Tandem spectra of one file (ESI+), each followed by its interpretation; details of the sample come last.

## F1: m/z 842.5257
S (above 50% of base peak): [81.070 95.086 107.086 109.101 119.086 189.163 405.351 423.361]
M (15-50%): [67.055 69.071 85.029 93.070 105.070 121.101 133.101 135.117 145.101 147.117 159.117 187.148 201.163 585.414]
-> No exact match. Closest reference: 26-(Hexopyranosyloxy)-1,21-dihydroxy-9,19-cyclolanost-24-en-3-yl hexopyranoside, CC(=CCCC(CO)C1CCC2(C)C3CCC4C(C)(C)C(OC5OC(CO)C(O)C(O)C5O)CC(O)C45CC35CCC12C)COC1OC(CO)C(O)C(O)C1O ([M+NH4]+ 816.5104), shifted by +26.0157 (+C2H2). Ion C44H76NO14+, neutral C44H72O14. Most simply C2H2 more (two carbons and a double bond), position undetermined. The scaffold is a hypothesis. CE 27.5.
Annotated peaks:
67.055 C5H7+
69.071 C5H9+
81.070 C6H9+
85.029 C4H5O2+
93.070 C7H9+
95.086 C7H11+
105.070 C8H9+
107.086 C8H11+
109.101 C8H13+
119.086 C9H11+
121.101 C9H13+
133.101 C10H13+
135.117 C10H15+
145.101 C11H13+
147.117 C11H15+
159.117 C12H15+
187.148 C14H19+
189.163 C14H21+
201.163 C15H21+

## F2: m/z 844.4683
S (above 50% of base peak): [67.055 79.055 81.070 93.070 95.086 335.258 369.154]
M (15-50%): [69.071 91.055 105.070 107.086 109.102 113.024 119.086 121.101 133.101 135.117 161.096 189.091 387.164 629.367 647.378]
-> Likely formula C42H66O16 ([M+NH4]+, ion C42H70NO16+). Confidence 0.99. CE 27.5.
Annotated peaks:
67.055 C5H7+
69.071 C5H9+
79.055 C6H7+
81.070 C6H9+
91.055 C7H7+
93.070 C7H9+
95.086 C7H11+
105.070 C8H9+
107.086 C8H11+
109.102 C8H13+
113.024 C5H5O3+
119.086 C9H11+
121.101 C9H13+
133.101 C10H13+
135.117 C10H15+
161.096 C11H13O+
189.091 C12H13O2+
335.258 C21H35O3+
369.154 C18H25O8+
387.164 C18H27O9+
647.378 C36H55O10+

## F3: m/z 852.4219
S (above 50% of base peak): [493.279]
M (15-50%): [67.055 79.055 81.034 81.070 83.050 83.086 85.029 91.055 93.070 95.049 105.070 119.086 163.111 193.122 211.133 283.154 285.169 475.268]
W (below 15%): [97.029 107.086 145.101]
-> Likely formula C39H62O19 ([M+NH4]+, ion C39H66NO19+). Confidence 0.94. CE 27.5.
Annotated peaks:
67.055 C5H7+
79.055 C6H7+
81.034 C5H5O+
81.070 C6H9+
83.050 C5H7O+
83.086 C6H11+
85.029 C4H5O2+
91.055 C7H7+
93.070 C7H9+
95.049 C6H7O+
97.029 C5H5O2+
105.070 C8H9+
107.086 C8H11+
119.086 C9H11+
145.101 C11H13+
163.111 C11H15O+
193.122 C12H17O2+
211.133 C12H19O3+
283.154 C15H23O5+
285.169 C15H25O5+
475.268 C27H39O7+
493.279 C27H41O8+

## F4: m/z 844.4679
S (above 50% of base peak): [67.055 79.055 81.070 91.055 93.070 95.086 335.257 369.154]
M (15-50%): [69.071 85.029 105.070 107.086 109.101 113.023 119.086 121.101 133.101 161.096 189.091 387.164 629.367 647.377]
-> Likely formula C42H66O16 ([M+NH4]+, ion C42H70NO16+). Confidence 0.99. CE 27.5.
Annotated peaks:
67.055 C5H7+
69.071 C5H9+
79.055 C6H7+
81.070 C6H9+
85.029 C4H5O2+
91.055 C7H7+
93.070 C7H9+
95.086 C7H11+
105.070 C8H9+
107.086 C8H11+
109.101 C8H13+
113.023 C5H5O3+
119.086 C9H11+
121.101 C9H13+
133.101 C10H13+
161.096 C11H13O+
189.091 C12H13O2+
335.257 C21H35O3+
369.154 C18H25O8+
387.164 C18H27O9+

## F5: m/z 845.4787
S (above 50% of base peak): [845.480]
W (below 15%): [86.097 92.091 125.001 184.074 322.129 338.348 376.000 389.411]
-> No annotation. CE 27.5.

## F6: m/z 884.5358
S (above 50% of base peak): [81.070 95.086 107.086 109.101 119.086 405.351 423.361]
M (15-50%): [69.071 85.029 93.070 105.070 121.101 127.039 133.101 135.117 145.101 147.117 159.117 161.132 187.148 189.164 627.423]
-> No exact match. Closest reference: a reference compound, CC1(CO)CCC2(C(=O)OC3OC(CO)C(O)C(O)C3O)CCC3(C)C(=CCC4C5(C)CC(O)C(OC6OCC(O)C(O)C6O)C(C)(CO)C5CCC43C)C2C1 ([M+NH4]+ 816.4740), shifted by +68.0626 (+C5H8). So [M+NH4]+ of C46H74O15. The scaffold is a hypothesis. CE 27.5.
Annotated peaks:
69.071 C5H9+
81.070 C6H9+
93.070 C7H9+
95.086 C7H11+
105.070 C8H9+
107.086 C8H11+
109.101 C8H13+
119.086 C9H11+
121.101 C9H13+
133.101 C10H13+
135.117 C10H15+
145.101 C11H13+
147.117 C11H15+
159.117 C12H15+
161.132 C12H17+
187.148 C14H19+
189.164 C14H21+

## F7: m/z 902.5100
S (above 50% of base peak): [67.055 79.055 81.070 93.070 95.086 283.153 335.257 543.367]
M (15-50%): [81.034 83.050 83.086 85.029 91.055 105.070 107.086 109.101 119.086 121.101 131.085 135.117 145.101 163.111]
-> Likely formula C45H72O17 ([M+NH4]+, ion C45H76NO17+). Confidence 0.94. CE 27.5.
Annotated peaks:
67.055 C5H7+
79.055 C6H7+
81.034 C5H5O+
81.070 C6H9+
83.050 C5H7O+
83.086 C6H11+
85.029 C4H5O2+
91.055 C7H7+
93.070 C7H9+
95.086 C7H11+
105.070 C8H9+
107.086 C8H11+
109.101 C8H13+
119.086 C9H11+
121.101 C9H13+
131.085 C10H11+
135.117 C10H15+
145.101 C11H13+
163.111 C11H15O+
283.153 C15H23O5+
543.367 C33H51O6+

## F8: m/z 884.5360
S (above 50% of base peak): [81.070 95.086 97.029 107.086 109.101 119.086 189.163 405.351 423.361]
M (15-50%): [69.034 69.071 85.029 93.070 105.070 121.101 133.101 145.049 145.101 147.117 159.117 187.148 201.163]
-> Likely formula C46H74O15 ([M+NH4]+, ion C46H78NO15+). Confidence 0.99. CE 27.5.
Annotated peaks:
69.034 C4H5O+
69.071 C5H9+
81.070 C6H9+
85.029 C4H5O2+
93.070 C7H9+
95.086 C7H11+
97.029 C5H5O2+
105.070 C8H9+
107.086 C8H11+
109.101 C8H13+
119.086 C9H11+
121.101 C9H13+
133.101 C10H13+
145.049 C6H9O4+
145.101 C11H13+
147.117 C11H15+
159.117 C12H15+
187.148 C14H19+
189.163 C14H21+
201.163 C15H21+
405.351 C30H45+
423.361 C30H47O+

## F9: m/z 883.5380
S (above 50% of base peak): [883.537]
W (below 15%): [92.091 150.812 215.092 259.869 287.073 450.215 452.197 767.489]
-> Unknown. CE 27.5.

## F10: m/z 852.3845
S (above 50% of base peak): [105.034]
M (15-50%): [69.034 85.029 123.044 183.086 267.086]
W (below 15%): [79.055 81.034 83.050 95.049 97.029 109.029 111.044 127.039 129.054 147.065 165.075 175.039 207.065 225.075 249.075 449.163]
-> Likely formula C38H58O20 ([M+NH4]+, ion C38H62NO20+). Confidence 0.95. CE 27.5.
Annotated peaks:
69.034 C4H5O+
79.055 C6H7+
81.034 C5H5O+
83.050 C5H7O+
85.029 C4H5O2+
95.049 C6H7O+
97.029 C5H5O2+
105.034 C7H5O+
109.029 C6H5O2+
111.044 C6H7O2+
123.044 C7H7O2+
127.039 C6H7O3+
129.054 C6H9O3+
147.065 C6H11O4+
183.086 C6H15O6+
207.065 C11H11O4+
249.075 C13H13O5+
267.086 C13H15O6+

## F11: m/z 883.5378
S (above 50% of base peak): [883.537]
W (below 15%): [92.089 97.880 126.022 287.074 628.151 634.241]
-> Unknown. CE 27.5.

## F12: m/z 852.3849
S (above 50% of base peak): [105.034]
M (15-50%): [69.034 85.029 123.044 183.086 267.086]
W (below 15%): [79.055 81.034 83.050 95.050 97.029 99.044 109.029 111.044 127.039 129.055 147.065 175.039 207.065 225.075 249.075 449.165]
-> Likely formula C38H58O20 ([M+NH4]+, ion C38H62NO20+). Confidence 0.95. CE 27.5.
Annotated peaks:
69.034 C4H5O+
79.055 C6H7+
81.034 C5H5O+
83.050 C5H7O+
85.029 C4H5O2+
95.050 C6H7O+
97.029 C5H5O2+
105.034 C7H5O+
109.029 C6H5O2+
111.044 C6H7O2+
123.044 C7H7O2+
127.039 C6H7O3+
129.055 C6H9O3+
147.065 C6H11O4+
183.086 C6H15O6+
207.065 C11H11O4+
225.075 C11H13O5+
249.075 C13H13O5+
267.086 C13H15O6+

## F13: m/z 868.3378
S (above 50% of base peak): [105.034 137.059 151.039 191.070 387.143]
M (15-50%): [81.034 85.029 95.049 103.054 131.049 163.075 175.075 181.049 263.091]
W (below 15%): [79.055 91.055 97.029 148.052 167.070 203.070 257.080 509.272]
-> Likely formula C44H50O17 ([M+NH4]+, ion C44H54NO17+). Likely class: Lignan glycosides. Confidence 0.99. CE 27.5.
Annotated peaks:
79.055 C6H7+
81.034 C5H5O+
85.029 C4H5O2+
91.055 C7H7+
95.049 C6H7O+
97.029 C5H5O2+
103.054 C8H7+
105.034 C7H5O+
131.049 C9H7O+
137.059 C8H9O2+
148.052 C9H8O2+•
151.039 C8H7O3+
163.075 C10H11O2+
167.070 C9H11O3+
175.075 C11H11O2+
181.049 C9H9O4+
191.070 C11H11O3+
203.070 C12H11O3+
263.091 C14H15O5+

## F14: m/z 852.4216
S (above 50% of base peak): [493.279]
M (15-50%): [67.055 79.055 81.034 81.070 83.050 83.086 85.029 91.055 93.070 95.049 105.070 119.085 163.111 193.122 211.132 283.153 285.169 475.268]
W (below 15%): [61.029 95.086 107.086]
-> Likely formula C39H62O19 ([M+NH4]+, ion C39H66NO19+). Confidence 0.94. CE 27.5.
Annotated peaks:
61.029 C2H5O2+
67.055 C5H7+
79.055 C6H7+
81.034 C5H5O+
81.070 C6H9+
83.050 C5H7O+
83.086 C6H11+
85.029 C4H5O2+
91.055 C7H7+
93.070 C7H9+
95.049 C6H7O+
95.086 C7H11+
105.070 C8H9+
107.086 C8H11+
119.085 C9H11+
163.111 C11H15O+
193.122 C12H17O2+
211.132 C12H19O3+
475.268 C27H39O7+
493.279 C27H41O8+

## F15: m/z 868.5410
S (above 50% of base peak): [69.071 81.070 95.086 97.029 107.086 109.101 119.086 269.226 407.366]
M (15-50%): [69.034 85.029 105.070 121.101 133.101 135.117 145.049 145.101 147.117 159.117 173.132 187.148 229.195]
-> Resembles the [M+NH4]+ spectrum of 3-Ara-28-Glc-Bayogenin (CC1(C)CCC2(C(=O)OC3OC(CO)C(O)C(O)C3O)CCC3(C)C(=CCC4C5(C)CC(O)C(OC6OCC(O)C(O)C6O)C(C)(CO)C5CCC43C)C2C1, m/z 800.4791); the precursor differs by +C5H8. Ion C46H78NO14+, neutral C46H74O14. The scaffold is a hypothesis. CE 27.5.
Annotated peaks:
69.034 C4H5O+
69.071 C5H9+
81.070 C6H9+
85.029 C4H5O2+
95.086 C7H11+
97.029 C5H5O2+
105.070 C8H9+
107.086 C8H11+
109.101 C8H13+
119.086 C9H11+
121.101 C9H13+
133.101 C10H13+
135.117 C10H15+
145.101 C11H13+
147.117 C11H15+
159.117 C12H15+
173.132 C13H17+
187.148 C14H19+
229.195 C17H25+
269.226 C20H29+

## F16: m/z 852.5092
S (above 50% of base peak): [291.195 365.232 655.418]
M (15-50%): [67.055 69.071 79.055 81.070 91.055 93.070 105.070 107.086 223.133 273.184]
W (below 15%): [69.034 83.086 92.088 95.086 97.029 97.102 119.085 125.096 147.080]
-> Likely formula C45H70O14 ([M+NH4]+, ion C45H74NO14+). Confidence 0.92. CE 27.5.
Annotated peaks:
67.055 C5H7+
69.034 C4H5O+
69.071 C5H9+
79.055 C6H7+
81.070 C6H9+
83.086 C6H11+
91.055 C7H7+
93.070 C7H9+
95.086 C7H11+
97.029 C5H5O2+
97.102 C7H13+
105.070 C8H9+
107.086 C8H11+
119.085 C9H11+
125.096 C8H13O+
147.080 C10H11O+
223.133 C13H19O3+
291.195 C18H27O3+
365.232 C21H33O5+

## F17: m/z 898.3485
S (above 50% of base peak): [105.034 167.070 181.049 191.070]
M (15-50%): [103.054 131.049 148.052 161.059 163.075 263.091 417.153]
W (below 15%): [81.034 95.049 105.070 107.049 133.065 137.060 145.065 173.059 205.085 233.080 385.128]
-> Likely formula C45H52O18 ([M+NH4]+, ion C45H56NO18+). Confidence 0.98. CE 27.5.
Annotated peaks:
81.034 C5H5O+
95.049 C6H7O+
103.054 C8H7+
105.034 C7H5O+
105.070 C8H9+
107.049 C7H7O+
131.049 C9H7O+
133.065 C9H9O+
137.060 C8H9O2+
145.065 C10H9O+
148.052 C9H8O2+•
161.059 C10H9O2+
163.075 C10H11O2+
167.070 C9H11O3+
173.059 C11H9O2+
181.049 C9H9O4+
191.070 C11H11O3+
205.085 C12H13O3+
233.080 C13H13O4+
263.091 C14H15O5+
385.128 C21H21O7+
417.153 C22H25O8+

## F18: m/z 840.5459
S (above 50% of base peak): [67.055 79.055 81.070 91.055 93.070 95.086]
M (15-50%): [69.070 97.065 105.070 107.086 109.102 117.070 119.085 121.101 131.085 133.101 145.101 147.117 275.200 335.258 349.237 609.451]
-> Best formula C45H74O13 as [M+NH4]+; not identified further. CE 27.5.
Annotated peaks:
67.055 C5H7+
69.070 C5H9+
79.055 C6H7+
81.070 C6H9+
91.055 C7H7+
93.070 C7H9+
95.086 C7H11+
97.065 C6H9O+
105.070 C8H9+
107.086 C8H11+
109.102 C8H13+
117.070 C9H9+
119.085 C9H11+
121.101 C9H13+
131.085 C10H11+
133.101 C10H13+
145.101 C11H13+
147.117 C11H15+
275.200 C18H27O2+
335.258 C21H35O3+
349.237 C21H33O4+

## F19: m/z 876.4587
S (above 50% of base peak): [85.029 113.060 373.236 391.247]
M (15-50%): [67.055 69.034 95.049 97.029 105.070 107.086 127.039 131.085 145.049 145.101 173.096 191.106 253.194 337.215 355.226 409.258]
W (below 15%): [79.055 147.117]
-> Level 3: related to the [M+NH4]+ ion of a known compound, COC1CC(OC2CCC3(C)C(CCC45CCC(C6=CC(=O)OC6)C(C)(CCC43)C5=O)C2)OC(C)C1OC1OC(COC2OC(CO)C(O)C(O)C2O)C(O)C(O)C1O, with +H2O (+18.0106 Da). Ion formula C42H70NO18+. Treat the relationship as a lead only. CE 27.5.
Annotated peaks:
67.055 C5H7+
69.034 C4H5O+
79.055 C6H7+
85.029 C4H5O2+
95.049 C6H7O+
97.029 C5H5O2+
105.070 C8H9+
107.086 C8H11+
113.060 C6H9O2+
127.039 C6H7O3+
131.085 C10H11+
145.049 C6H9O4+
145.101 C11H13+
147.117 C11H15+
337.215 C23H29O2+
373.236 C23H33O4+
391.247 C23H35O5+

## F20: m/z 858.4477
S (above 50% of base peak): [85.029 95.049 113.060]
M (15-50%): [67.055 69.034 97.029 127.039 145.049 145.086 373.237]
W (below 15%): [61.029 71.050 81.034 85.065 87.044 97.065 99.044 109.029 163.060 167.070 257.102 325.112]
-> [M+NH4]+ of C42H64O17; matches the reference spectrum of C12(C)CCC(OC3CC(OC)C(OC4OC(COC5OC(CO)C(O)C(O)C5O)C(O)C(O)C4O)C(C)O3)CC1CCC13CCC(C4=CC(=O)OC4)C(C)(CCC12)C3=O. Stereochemistry is not determined. Compound class: Organic oxygen compounds / Organooxygen compounds. CE 27.5.
Annotated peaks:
61.029 C2H5O2+
67.055 C5H7+
69.034 C4H5O+
71.050 C4H7O+
81.034 C5H5O+
85.029 C4H5O2+
85.065 C5H9O+
87.044 C4H7O2+
95.049 C6H7O+
97.029 C5H5O2+
97.065 C6H9O+
99.044 C5H7O2+
109.029 C6H5O2+
113.060 C6H9O2+
127.039 C6H7O3+
145.049 C6H9O4+
145.086 C7H13O3+
163.060 C6H11O5+
257.102 C12H17O6+
325.112 C12H21O10+
373.237 C23H33O4+

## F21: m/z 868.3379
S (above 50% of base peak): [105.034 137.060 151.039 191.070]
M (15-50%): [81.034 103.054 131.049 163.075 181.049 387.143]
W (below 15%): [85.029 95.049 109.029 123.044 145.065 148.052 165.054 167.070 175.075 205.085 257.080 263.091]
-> Likely formula C44H50O17 ([M+NH4]+, ion C44H54NO17+). Likely class: Lignan glycosides. Confidence 0.99. CE 27.5.
Annotated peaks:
81.034 C5H5O+
85.029 C4H5O2+
95.049 C6H7O+
103.054 C8H7+
105.034 C7H5O+
109.029 C6H5O2+
123.044 C7H7O2+
131.049 C9H7O+
137.060 C8H9O2+
145.065 C10H9O+
148.052 C9H8O2+•
151.039 C8H7O3+
163.075 C10H11O2+
165.054 C9H9O3+
167.070 C9H11O3+
175.075 C11H11O2+
181.049 C9H9O4+
191.070 C11H11O3+
205.085 C12H13O3+
257.080 C15H13O4+
263.091 C14H15O5+
387.143 C21H23O7+

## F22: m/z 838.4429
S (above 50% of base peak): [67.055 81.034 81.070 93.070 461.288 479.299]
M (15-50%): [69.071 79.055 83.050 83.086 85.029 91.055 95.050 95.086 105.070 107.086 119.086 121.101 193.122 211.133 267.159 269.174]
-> Likely formula C39H64O18 ([M+NH4]+, ion C39H68NO18+). Confidence 0.93. CE 27.5.
Annotated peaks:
67.055 C5H7+
69.071 C5H9+
79.055 C6H7+
81.034 C5H5O+
81.070 C6H9+
83.050 C5H7O+
83.086 C6H11+
85.029 C4H5O2+
91.055 C7H7+
93.070 C7H9+
95.050 C6H7O+
95.086 C7H11+
105.070 C8H9+
107.086 C8H11+
119.086 C9H11+
121.101 C9H13+
193.122 C12H17O2+
211.133 C12H19O3+
267.159 C15H23O4+
269.174 C15H25O4+
479.299 C27H43O7+

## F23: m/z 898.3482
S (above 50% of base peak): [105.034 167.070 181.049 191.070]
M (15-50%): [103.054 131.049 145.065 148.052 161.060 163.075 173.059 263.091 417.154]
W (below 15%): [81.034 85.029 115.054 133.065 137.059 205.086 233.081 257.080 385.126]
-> Likely formula C45H52O18 ([M+NH4]+, ion C45H56NO18+). Confidence 0.98. CE 27.5.
Annotated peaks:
81.034 C5H5O+
85.029 C4H5O2+
103.054 C8H7+
105.034 C7H5O+
115.054 C9H7+
131.049 C9H7O+
133.065 C9H9O+
137.059 C8H9O2+
145.065 C10H9O+
148.052 C9H8O2+•
161.060 C10H9O2+
163.075 C10H11O2+
167.070 C9H11O3+
173.059 C11H9O2+
181.049 C9H9O4+
191.070 C11H11O3+
205.086 C12H13O3+
233.081 C13H13O4+
257.080 C15H13O4+
263.091 C14H15O5+
417.154 C22H25O8+

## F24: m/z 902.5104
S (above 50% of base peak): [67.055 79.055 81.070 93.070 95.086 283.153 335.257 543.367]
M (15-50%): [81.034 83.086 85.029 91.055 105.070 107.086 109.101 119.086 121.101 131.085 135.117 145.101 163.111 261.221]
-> Likely formula C45H72O17 ([M+NH4]+, ion C45H76NO17+). Confidence 0.94. CE 27.5.
Annotated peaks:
67.055 C5H7+
79.055 C6H7+
81.034 C5H5O+
81.070 C6H9+
83.086 C6H11+
85.029 C4H5O2+
91.055 C7H7+
93.070 C7H9+
95.086 C7H11+
105.070 C8H9+
107.086 C8H11+
109.101 C8H13+
119.086 C9H11+
121.101 C9H13+
131.085 C10H11+
135.117 C10H15+
145.101 C11H13+
163.111 C11H15O+
261.221 C18H29O+
283.153 C15H23O5+
335.257 C21H35O3+
543.367 C33H51O6+

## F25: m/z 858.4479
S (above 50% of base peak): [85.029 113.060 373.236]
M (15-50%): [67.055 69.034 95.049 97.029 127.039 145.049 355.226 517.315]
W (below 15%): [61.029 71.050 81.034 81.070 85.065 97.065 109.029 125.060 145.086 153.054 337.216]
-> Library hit: OCC1OC(OCC2OC(OC3C(C)OC(OC4CCC5(C)C(CCC67CCC(C8=CC(=O)OC8)C(C)(CCC65)C7=O)C4)CC3OC)C(O)C(O)C2O)C(O)C(O)C1O; C42H64O17; [M+NH4]+. No standard was run, so an isomer is possible. (Organooxygen compounds). CE 27.5.
Annotated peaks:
61.029 C2H5O2+
67.055 C5H7+
69.034 C4H5O+
71.050 C4H7O+
81.034 C5H5O+
81.070 C6H9+
85.029 C4H5O2+
85.065 C5H9O+
95.049 C6H7O+
97.029 C5H5O2+
97.065 C6H9O+
109.029 C6H5O2+
113.060 C6H9O2+
125.060 C7H9O2+
127.039 C6H7O3+
145.049 C6H9O4+
145.086 C7H13O3+
153.054 C8H9O3+
337.216 C23H29O2+
355.226 C23H31O3+
373.236 C23H33O4+

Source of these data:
Species named by the depositors: Prunus persica
MS platform: Q Exactive
Project: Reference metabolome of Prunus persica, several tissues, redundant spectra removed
